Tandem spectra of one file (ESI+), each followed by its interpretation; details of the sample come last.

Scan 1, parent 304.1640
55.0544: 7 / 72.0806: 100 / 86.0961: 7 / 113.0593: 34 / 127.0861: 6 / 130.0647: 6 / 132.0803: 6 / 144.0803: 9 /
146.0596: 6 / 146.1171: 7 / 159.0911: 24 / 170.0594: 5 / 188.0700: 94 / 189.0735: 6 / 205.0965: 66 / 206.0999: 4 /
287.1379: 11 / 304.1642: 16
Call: C16H21N3O3, seen as [M+H]+. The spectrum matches Val-trp, CC(C)C(N)C(=O)NC(Cc1c[nH]c2ccccc12)C(=O)O (MSI level 2). Compound class: Organic acids and derivatives > Carboxylic acids and derivatives. Elutes at 2.5 min.
Peaks: 55.0544: C4H7+; 72.0806: C4H10N+ valine immonium; 86.0961: C5H12N+; 127.0861: C6H11N2O+; 130.0647: C9H8N+ indolylmethyl (quinolinium); 132.0803: C9H10N+ (*Cc1c[nH]c2ccccc12); 144.0803: C10H10N+; 146.0596: C9H8NO+; 159.0911: C10H11N2+ tryptophan immonium; 170.0594: C11H8NO+; 188.0700: C11H10NO2+ (*C(Cc1c[nH]c2ccccc12)C(=O)O); 205.0965: C11H13N2O2+ (*NC(Cc1c[nH]c2ccccc12)C(=O)O); 287.1379: C16H19N2O3+ (NH3 lost); 304.1642: C16H22N3O3+ precursor

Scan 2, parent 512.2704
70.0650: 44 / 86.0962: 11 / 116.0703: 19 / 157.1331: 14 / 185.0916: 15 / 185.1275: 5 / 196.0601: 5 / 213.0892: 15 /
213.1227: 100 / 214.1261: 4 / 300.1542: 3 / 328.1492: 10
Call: Ion C23H38N5O8+, likely [M+H]+ of C23H37N5O8; structure open. Likely class: Polypeptides. Elutes at 2.5 min.
Peaks: 70.0650: C4H8N+; 86.0962: C5H12N+; 116.0703: C5H10NO2+; 157.1331: C8H17N2O+; 185.0916: C8H13N2O3+; 185.1275: C9H17N2O2+; 196.0601: C9H10NO4+; 213.0892: C12H11N3O+•; 213.1227: C10H17N2O3+; 328.1492: C14H22N3O6+
Possible structures for C23H37N5O8 [M+H]+ (probability): CCC(C)C(NC(=O)C(C)N)C(=O)NC(CC(=O)O)C(=O)N1CCCC1C(=O)N1CCCC1C(=O)O (in silico), p=0.09; CC(C)CC(NC(=O)C(C)N)C(=O)NC(CC(=O)O)C(=O)N1CCCC1C(=O)N1CCCC1C(=O)O (in silico), p=0.03; none of these, p=0.88

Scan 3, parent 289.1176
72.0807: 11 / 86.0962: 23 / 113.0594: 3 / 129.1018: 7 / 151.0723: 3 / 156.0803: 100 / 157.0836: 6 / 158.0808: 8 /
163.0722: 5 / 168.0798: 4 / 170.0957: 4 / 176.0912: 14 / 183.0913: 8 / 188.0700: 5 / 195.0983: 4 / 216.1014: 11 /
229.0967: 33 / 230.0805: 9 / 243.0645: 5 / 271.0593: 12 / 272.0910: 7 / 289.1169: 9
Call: Ion C15H17N2O4+, likely [M+H]+ of C15H16N2O4; structure open. Elutes at 2.5 min.
Peaks: 72.0807: C4H10N+; 86.0962: C5H12N+; 156.0803: C11H10N+; 158.0808: C7H12NO3+; 170.0957: C12H12N+; 183.0913: C12H11N2+; 188.0700: C11H10NO2+; 216.1014: C13H14NO2+ (C2H3NO2 lost); 229.0967: C13H13N2O2+ (C2H4O2 lost); 230.0805: C13H12NO3+ (C2H5NO lost); 243.0645: C14H11O4+ (CH6N2 lost); 272.0910: C15H14NO4+ (NH3 lost); 289.1169: C15H17N2O4+ precursor

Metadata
Organism: Alternaria
Acquired on: Q Exactive
Time: 3 weeks
Method: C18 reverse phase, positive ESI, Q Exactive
Material: fungal culture extract
Extract: ethyl acetate
Study: Chemical and Genetic Fungal Diversity
Keywords: LCMS, ALTERNARIA
